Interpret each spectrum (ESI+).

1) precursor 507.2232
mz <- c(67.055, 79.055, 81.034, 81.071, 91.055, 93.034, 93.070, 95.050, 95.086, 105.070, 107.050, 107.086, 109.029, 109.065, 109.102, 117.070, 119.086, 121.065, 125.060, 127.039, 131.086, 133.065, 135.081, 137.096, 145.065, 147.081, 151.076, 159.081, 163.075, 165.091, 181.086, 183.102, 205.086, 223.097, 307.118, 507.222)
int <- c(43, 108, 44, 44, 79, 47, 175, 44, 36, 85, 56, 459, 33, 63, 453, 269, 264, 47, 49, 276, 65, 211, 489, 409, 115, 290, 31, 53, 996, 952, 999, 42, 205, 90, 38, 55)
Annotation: The ion is C26H35O10+. Likely class: Prenol lipids. Estimated probability 0.94. Eluted at 5.0 min.
Peak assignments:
507.222 C26H35O10+ precursor
223.097 C12H15O4+
205.086 C12H13O3+
183.102 C10H15O3+
181.086 C10H13O3+
159.081 C11H11O+
145.065 C10H9O+
137.096 C9H13O+
133.065 C9H9O+
131.086 C10H11+
127.039 C6H7O3+
125.060 C7H9O2+
121.065 C8H9O+
119.086 C9H11+
117.070 C9H9+
109.102 C8H13+
109.065 C7H9O+
107.086 C8H11+
107.050 C7H7O+
105.070 C8H9+
95.050 C6H7O+
93.070 C7H9+
93.034 C6H5O+
91.055 C7H7+
81.071 C6H9+
81.034 C5H5O+
79.055 C6H7+
67.055 C5H7+

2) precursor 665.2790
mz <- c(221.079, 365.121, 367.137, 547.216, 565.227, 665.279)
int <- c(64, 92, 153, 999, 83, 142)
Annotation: Likely formula C31H46O14 ([M+Na]+, ion C31H46NaO14+). Estimated probability 0.92. Eluted at 5.0 min.
Peak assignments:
665.279 C31H46NaO14+ precursor
367.137 C16H24NaO8+
365.121 C16H22NaO8+
221.079 C10H14NaO4+

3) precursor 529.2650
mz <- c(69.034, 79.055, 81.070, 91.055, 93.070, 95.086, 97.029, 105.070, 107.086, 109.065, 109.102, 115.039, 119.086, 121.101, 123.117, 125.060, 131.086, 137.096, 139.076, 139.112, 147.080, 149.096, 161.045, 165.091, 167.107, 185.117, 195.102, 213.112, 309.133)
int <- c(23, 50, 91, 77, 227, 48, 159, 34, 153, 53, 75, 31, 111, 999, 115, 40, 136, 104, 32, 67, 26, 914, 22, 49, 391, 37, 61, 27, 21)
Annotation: The ion is C26H41O11+. Estimated probability 0.98. Eluted at 5.0 min.
Peak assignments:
195.102 C11H15O3+
139.112 C9H15O+
137.096 C9H13O+
131.086 C10H11+
123.117 C9H15+
119.086 C9H11+
109.102 C8H13+
109.065 C7H9O+
107.086 C8H11+
97.029 C5H5O2+
95.086 C7H11+
93.070 C7H9+
91.055 C7H7+
81.070 C6H9+
79.055 C6H7+

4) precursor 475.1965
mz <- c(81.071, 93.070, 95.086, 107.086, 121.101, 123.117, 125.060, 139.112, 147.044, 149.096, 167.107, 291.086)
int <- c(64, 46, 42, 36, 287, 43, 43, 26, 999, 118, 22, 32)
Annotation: The ion is C25H31O9+. Estimated probability 1.00. Eluted at 5.0 min.
Peak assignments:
147.044 C9H7O2+
125.060 C7H9O2+
123.117 C9H15+
95.086 C7H11+
93.070 C7H9+
81.071 C6H9+

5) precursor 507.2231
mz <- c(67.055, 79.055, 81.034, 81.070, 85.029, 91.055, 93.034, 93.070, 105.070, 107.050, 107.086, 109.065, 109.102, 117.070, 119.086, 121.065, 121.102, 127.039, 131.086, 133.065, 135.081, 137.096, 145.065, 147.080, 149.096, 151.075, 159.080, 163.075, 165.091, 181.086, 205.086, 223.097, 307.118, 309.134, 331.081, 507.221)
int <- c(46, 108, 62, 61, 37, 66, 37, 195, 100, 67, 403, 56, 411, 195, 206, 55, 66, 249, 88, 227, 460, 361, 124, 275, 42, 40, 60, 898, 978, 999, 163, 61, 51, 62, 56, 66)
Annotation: The ion is C26H35O10+. Likely class: Prenol lipids. Estimated probability 0.94. Eluted at 5.0 min.
Peak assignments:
507.221 C26H35O10+ precursor
331.081 C17H15O7+
309.134 C16H21O6+
307.118 C16H19O6+
223.097 C12H15O4+
205.086 C12H13O3+
181.086 C10H13O3+
159.080 C11H11O+
145.065 C10H9O+
137.096 C9H13O+
133.065 C9H9O+
131.086 C10H11+
127.039 C6H7O3+
121.065 C8H9O+
119.086 C9H11+
117.070 C9H9+
109.102 C8H13+
109.065 C7H9O+
107.086 C8H11+
107.050 C7H7O+
105.070 C8H9+
93.070 C7H9+
91.055 C7H7+
81.070 C6H9+
81.034 C5H5O+
79.055 C6H7+
67.055 C5H7+

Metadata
Organism: Penstemon hirsutus
Mass spectrometer: Orbitrap Fusion
Setting: botanical garden, adult live plants
Material: leaf
Data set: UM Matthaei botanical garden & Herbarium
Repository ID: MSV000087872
